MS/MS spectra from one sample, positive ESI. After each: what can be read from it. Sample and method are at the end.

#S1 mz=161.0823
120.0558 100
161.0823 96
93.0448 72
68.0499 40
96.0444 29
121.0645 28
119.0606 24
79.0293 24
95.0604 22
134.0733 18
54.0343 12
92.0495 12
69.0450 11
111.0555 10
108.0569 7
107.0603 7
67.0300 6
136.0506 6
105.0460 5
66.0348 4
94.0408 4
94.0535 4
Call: The ion is C8H9N4+. RT 3 s.
Peaks:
161.0823 C8H9N4+ precursor
121.0645 C6H7N3+•
120.0558 C6H6N3+ loss of C2H3N
119.0606 C7H7N2+ loss of CH2N2
107.0603 C6H7N2+ loss of C2H2N2
95.0604 C5H7N2+ loss of C3H2N2
93.0448 C5H5N2+ loss of C3H4N2
92.0495 C6H6N+ loss of C2H3N3
79.0293 C4H3N2+ loss of C4H6N2
69.0450 C3H5N2+ loss of C5H4N2
68.0499 C4H6N+ loss of C4H3N3
67.0300 C3H3N2+ loss of C5H6N2
54.0343 C3H4N+

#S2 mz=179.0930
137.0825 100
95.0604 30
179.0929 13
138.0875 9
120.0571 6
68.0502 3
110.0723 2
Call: The ion is C8H11N4O+. RT 3 s.
Peaks:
179.0929 C8H11N4O+ precursor
137.0825 C6H9N4+ loss of C2H2O
95.0604 C5H7N2+ loss of C3H4N2O

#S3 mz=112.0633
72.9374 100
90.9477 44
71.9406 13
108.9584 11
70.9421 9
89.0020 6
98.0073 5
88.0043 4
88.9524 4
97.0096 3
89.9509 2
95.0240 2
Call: No annotation. RT 4 s.

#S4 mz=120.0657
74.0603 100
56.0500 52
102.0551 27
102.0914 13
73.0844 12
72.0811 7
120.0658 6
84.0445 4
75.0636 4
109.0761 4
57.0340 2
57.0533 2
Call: Likely formula C4H9NO3 ([M+H]+, ion C4H10NO3+). Likely class: Carboxylic acids and derivatives. RT 20 s.
Peaks:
120.0658 C4H10NO3+ precursor
102.0551 C4H8NO2+ loss of H2O
84.0445 C4H6NO+ loss of 2 H2O
74.0603 C3H8NO+ loss of CH2O2
56.0500 C3H6N+ loss of CH2O2 + H2O
Candidates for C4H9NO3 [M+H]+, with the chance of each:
threonine, CC(O)C(N)C(=O)O, p=16%
none of these, p=84%

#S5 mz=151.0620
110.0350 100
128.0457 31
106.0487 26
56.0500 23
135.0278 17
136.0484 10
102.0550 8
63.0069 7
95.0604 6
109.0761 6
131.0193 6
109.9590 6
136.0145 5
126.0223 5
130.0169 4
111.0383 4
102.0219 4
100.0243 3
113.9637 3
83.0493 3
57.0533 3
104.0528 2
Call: The ion is C6H7N4O+. RT 23 s.
Peaks:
110.0350 C4H4N3O+ loss of C2H3N
95.0604 C5H7N2+ loss of CN2O
56.0500 C3H6N+ loss of C3HN3O

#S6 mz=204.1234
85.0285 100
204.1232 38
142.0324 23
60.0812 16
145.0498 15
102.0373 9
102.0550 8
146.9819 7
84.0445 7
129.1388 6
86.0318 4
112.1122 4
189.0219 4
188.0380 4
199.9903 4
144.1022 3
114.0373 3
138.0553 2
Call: The ion is C9H18NO4+. RT 26 s.
Peaks:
204.1232 C9H18NO4+ precursor
145.0498 C6H9O4+ loss of C3H9N
112.1122 C7H14N+ loss of C2H4O4
102.0550 C4H8NO2+
85.0285 C4H5O2+
84.0445 C4H6NO+
60.0812 C3H10N+

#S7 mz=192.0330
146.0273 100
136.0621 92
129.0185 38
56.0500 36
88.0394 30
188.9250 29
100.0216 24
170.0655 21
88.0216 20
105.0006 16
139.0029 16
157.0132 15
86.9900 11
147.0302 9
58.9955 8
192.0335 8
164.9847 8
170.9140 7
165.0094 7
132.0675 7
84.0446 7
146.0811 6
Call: Likely formula C6H9NO4S ([M+H]+, ion C6H10NO4S+). Likely class: Carboxylic acids and derivatives. RT 26 s.
Peaks:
192.0335 C6H10NO4S+ precursor
146.0273 C5H8NO2S+ loss of CH2O2
129.0185 C5H5O4+ loss of CH5NS
105.0006 C3H5O2S+ loss of C3H5NO2
100.0216 C4H6NS+ loss of C2H4O4
88.0394 C3H6NO2+
88.0216 C3H6NS+
86.9900 C3H3OS+
84.0446 C4H6NO+
58.9955 C2H3S+
56.0500 C3H6N+
Candidates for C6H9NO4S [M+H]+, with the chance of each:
2-methyl-1,3-thiazolidine-2,4-dicarboxylic acid, CC1(C(=O)O)NC(C(=O)O)CS1, p=26%
thiomorpholine-3,5-dicarboxylic acid, O=C(O)C1CSCC(C(=O)O)N1, p=12%
2-(carboxymethyl)-1,3-thiazolidine-4-carboxylic acid, O=C(O)CC1NC(C(=O)O)CS1, p=10%
thiomorpholine-2,5-dicarboxylic acid, O=C(O)C1CSC(C(=O)O)CN1, p=7%
none of these, p=45%

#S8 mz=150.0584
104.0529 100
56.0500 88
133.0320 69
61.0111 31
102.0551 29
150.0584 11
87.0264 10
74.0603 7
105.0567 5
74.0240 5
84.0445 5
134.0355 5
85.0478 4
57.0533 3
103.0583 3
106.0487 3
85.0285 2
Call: Putatively Methionine (C5H11NO2S, [M+H]+): CSCCC(N)C(=O)O. Class: Organic acids and derivatives / Carboxylic acids and derivatives. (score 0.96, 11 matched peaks). RT 26 s.
Peaks:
150.0584 C5H12NO2S+ precursor
133.0320 C5H9O2S+ loss of NH3
104.0529 C4H10NS+ loss of CH2O2
102.0551 C4H8NO2+ loss of CH4S
87.0264 C4H7S+ loss of CH5NO2
85.0285 C4H5O2+ loss of CH7NS
84.0445 C4H6NO+ loss of CH6OS
74.0603 C3H8NO+ loss of C2H4OS
74.0240 C2H4NO2+ loss of C3H8S
61.0111 C2H5S+ loss of C3H7NO2
56.0500 C3H6N+ loss of C2H6O2S

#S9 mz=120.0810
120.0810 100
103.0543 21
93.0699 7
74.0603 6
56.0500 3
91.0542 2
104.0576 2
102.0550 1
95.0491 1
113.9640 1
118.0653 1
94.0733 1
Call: The ion is C8H10N+. RT 31 s.
Peaks:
120.0810 C8H10N+ precursor
103.0543 C8H7+ loss of NH3
93.0699 C7H9+ loss of HCN
91.0542 C7H7+ loss of CH3N
56.0500 C3H6N+ loss of C5H4

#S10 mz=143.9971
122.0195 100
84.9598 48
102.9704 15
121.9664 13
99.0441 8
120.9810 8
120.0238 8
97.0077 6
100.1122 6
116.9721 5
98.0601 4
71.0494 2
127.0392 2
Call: Unknown. RT 75 s.

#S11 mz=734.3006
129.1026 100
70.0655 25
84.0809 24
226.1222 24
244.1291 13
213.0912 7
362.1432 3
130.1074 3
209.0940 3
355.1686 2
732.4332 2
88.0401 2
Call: The ion is C29H48N7O13S+. Likely class: Polypeptides. RT 94 s.
Peaks:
129.1026 C6H13N2O+
84.0809 C5H10N+
70.0655 C4H8N+

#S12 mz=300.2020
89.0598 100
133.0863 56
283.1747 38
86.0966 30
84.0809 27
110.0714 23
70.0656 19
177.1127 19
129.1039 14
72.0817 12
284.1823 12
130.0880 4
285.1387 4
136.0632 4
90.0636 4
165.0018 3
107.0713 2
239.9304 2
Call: The ion is C12H30NO7+. Likely class: Organooxygen compounds. RT 100 s.
Peaks:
283.1747 C12H27O7+ loss of NH3
133.0863 C6H13O3+
89.0598 C4H9O2+

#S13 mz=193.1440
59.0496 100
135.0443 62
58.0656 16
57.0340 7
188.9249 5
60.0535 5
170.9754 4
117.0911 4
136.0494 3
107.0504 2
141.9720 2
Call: Likely formula C9H20O4 ([M+H]+, ion C9H21O4+). Likely class: Organooxygen compounds. RT 109 s.
Peaks:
117.0911 C6H13O2+ loss of C3H8O2
59.0496 C3H7O+
57.0340 C3H5O+
Candidates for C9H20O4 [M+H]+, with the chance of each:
2-[2-(2-hydroxypropoxy)propoxy]propan-1-ol, CC(O)COC(C)COC(C)CO, p=34%
3-[3-(3-hydroxypropoxy)propoxy]propan-1-ol, OCCCOCCCOCCCO, p=28%
1-[2-(2-hydroxypropoxy)propoxy]propan-2-ol, CC(O)COCC(C)OCC(C)O, p=5%
none of these, p=33%

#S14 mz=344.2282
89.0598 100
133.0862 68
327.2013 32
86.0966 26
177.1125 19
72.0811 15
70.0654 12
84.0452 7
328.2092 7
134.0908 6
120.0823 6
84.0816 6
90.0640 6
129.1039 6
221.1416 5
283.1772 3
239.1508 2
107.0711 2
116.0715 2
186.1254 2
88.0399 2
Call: The ion is C14H34NO8+. Likely class: Organooxygen compounds. RT 109 s.
Peaks:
327.2013 C14H31O8+ loss of NH3
177.1125 C8H17O4+
133.0862 C6H13O3+
89.0598 C4H9O2+

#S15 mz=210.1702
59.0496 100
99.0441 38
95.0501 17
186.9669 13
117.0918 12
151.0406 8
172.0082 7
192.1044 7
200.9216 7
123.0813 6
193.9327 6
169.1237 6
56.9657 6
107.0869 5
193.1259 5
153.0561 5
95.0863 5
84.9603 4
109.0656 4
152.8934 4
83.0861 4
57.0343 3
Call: Likely formula C9H20O4 ([M+NH4]+, ion C9H24NO4+). Likely class: Organooxygen compounds. RT 115 s.
Peaks:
117.0918 C6H13O2+ loss of C3H11NO2
109.0656 C7H9O+
99.0441 C5H7O2+
95.0863 C7H11+
95.0501 C6H7O+
59.0496 C3H7O+
Candidates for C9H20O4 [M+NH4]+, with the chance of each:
2-[2-(2-hydroxypropoxy)propoxy]propan-1-ol, CC(O)COC(C)COC(C)CO, p=20%
none of these, p=80%

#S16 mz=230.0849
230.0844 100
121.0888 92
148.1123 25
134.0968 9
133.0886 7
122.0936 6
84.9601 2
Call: Likely formula C10H15NO3S ([M+H]+, ion C10H16NO3S+). RT 119 s.
Peaks:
230.0844 C10H16NO3S+ precursor
148.1123 C10H14N+ loss of H2O3S
134.0968 C9H12N+ loss of CH4O3S
121.0888 C8H11N+•
Candidates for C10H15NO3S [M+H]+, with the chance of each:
Cc1cccc(C)c1NCCS(=O)(=O)O (in silico), p=10%
Cc1ccc(N(C)CCS(=O)(=O)O)cc1 (in silico), p=6%
Cc1cccc(NCCS(=O)(=O)O)c1C (in silico), p=3%
none of these, p=81%

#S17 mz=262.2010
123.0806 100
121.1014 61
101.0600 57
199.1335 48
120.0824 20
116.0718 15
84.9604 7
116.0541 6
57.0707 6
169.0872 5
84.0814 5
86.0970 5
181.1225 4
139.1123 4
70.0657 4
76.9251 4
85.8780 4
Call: The ion is C13H28NO4+. RT 125 s.
Peaks:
199.1335 C11H19O3+ loss of C2H9NO
181.1225 C11H17O2+ loss of C2H11NO2
139.1123 C9H15O+
123.0806 C8H11O+
121.1014 C9H13+
101.0600 C5H9O2+
57.0707 C4H9+

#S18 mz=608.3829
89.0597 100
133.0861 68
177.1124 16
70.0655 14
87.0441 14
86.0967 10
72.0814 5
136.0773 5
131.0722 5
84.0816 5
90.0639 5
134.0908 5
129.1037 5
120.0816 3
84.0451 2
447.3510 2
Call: The ion is C26H58NO14+. Likely class: Organooxygen compounds. RT 153 s.
Peaks:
177.1124 C8H17O4+
133.0861 C6H13O3+
89.0597 C4H9O2+
87.0441 C4H7O2+

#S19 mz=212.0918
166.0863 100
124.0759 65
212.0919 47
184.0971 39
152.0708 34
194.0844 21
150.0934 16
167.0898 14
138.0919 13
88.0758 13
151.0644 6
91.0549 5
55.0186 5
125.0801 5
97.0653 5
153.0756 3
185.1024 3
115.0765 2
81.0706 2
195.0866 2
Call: Likely formula C10H13NO4 ([M+H]+, ion C10H14NO4+). RT 155 s.
Peaks:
212.0919 C10H14NO4+ precursor
184.0971 C9H14NO3+ loss of CO
166.0863 C9H12NO2+ loss of CH2O2
152.0708 C8H10NO2+ loss of C2H4O2
138.0919 C8H12NO+ loss of C2H2O3
124.0759 C7H10NO+ loss of C3H4O3
97.0653 C6H9O+
91.0549 C7H7+
88.0758 C4H10NO+
55.0186 C3H3O+

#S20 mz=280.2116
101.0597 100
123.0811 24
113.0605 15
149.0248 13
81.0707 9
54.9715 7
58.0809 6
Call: Likely formula C13H26O5 ([M+NH4]+, ion C13H30NO5+). RT 159 s.
Peaks:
123.0811 C8H11O+
113.0605 C6H9O2+
101.0597 C5H9O2+
81.0707 C6H9+

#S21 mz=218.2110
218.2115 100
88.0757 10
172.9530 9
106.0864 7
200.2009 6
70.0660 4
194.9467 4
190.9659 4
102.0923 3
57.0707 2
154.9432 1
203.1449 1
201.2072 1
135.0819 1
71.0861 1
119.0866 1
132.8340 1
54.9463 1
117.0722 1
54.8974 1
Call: The ion is C12H28NO2+. RT 171 s.
Peaks:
218.2115 C12H28NO2+ precursor
200.2009 C12H26NO+ loss of H2O
71.0861 C5H11+
57.0707 C4H9+

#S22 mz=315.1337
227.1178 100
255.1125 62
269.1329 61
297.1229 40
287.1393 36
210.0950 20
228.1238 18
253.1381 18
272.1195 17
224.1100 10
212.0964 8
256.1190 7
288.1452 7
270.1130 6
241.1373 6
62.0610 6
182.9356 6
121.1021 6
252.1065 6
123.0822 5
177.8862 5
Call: Likely formula C17H18N2O4 ([M+H]+, ion C17H19N2O4+). RT 191 s.
Peaks:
297.1229 C17H17N2O3+ loss of H2O
287.1393 C16H19N2O3+ loss of CO
270.1130 C16H16NO3+ loss of CH3NO
255.1125 C15H15N2O2+ loss of C2H4O2
227.1178 C14H15N2O+ loss of C3H4O3
121.1021 C9H13+
62.0610 C2H8NO+
Candidates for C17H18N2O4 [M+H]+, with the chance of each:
C=CC1=C(C)C(=O)NC1=Cc1[nH]c(C=O)c(CCC(=O)O)c1C, p=18%
C=CC1=C(C)C(=Cc2[nH]c(C=O)c(CCC(=O)O)c2C)NC1=O, p=9%
none of these, p=73%

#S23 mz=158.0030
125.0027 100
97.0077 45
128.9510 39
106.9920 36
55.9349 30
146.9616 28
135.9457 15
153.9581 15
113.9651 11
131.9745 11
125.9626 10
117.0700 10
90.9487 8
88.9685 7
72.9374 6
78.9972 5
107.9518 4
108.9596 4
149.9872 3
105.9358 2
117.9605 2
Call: No annotation. RT 197 s.

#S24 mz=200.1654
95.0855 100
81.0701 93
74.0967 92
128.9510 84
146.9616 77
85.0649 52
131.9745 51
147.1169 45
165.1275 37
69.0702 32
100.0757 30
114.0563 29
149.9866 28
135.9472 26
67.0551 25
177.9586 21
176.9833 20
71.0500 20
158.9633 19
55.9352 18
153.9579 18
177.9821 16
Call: The ion is C11H22NO2+. RT 197 s.
Peaks:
165.1275 C11H17O+ loss of H2O + NH3
147.1169 C11H15+ loss of 2 H2O + NH3
100.0757 C5H10NO+
95.0855 C7H11+
85.0649 C5H9O+
81.0701 C6H9+
74.0967 C4H12N+
71.0500 C4H7O+
69.0702 C5H9+
67.0551 C5H7+
Candidates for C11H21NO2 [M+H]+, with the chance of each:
10-oxoundecanamide, CC(=O)CCCCCCCCC(N)=O, p=15%
11-oxoundecanamide, NC(=O)CCCCCCCCCC=O, p=8%
none of these, p=77%

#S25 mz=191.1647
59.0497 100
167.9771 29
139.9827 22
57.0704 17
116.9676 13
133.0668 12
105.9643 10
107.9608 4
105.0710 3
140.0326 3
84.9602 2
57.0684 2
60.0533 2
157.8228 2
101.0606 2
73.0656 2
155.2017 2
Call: Likely formula C10H22O3 ([M+H]+, ion C10H23O3+). Likely class: Organooxygen compounds. RT 212 s.
Peaks:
59.0497 C3H7O+
57.0704 C4H9+
Candidates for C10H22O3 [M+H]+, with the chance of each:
1-(1-butoxypropan-2-yloxy)propan-2-ol, CCCCOCC(C)OCC(C)O, p=21%
3-(3-butoxypropoxy)propan-1-ol, CCCCOCCCOCCCO (in silico), p=5%
2-(2-butoxypropoxy)propan-1-ol, CCCCOC(C)COC(C)CO, p=4%
none of these, p=70%

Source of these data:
Sample origin: Mus musculus
MS platform: Q-Exactive
Preparation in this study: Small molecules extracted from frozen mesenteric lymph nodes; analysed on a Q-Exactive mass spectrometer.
Genotype: LDLR knockout
Material: mesenteric lymph node
Medium: high-fat diet
Time: 4 weeks
Latitude and longitude as deposited: 32.84 N, 117.26 W
Treatment: room air control
Title: Mouse Mesenteric Lymph Node Metabolites
Accession: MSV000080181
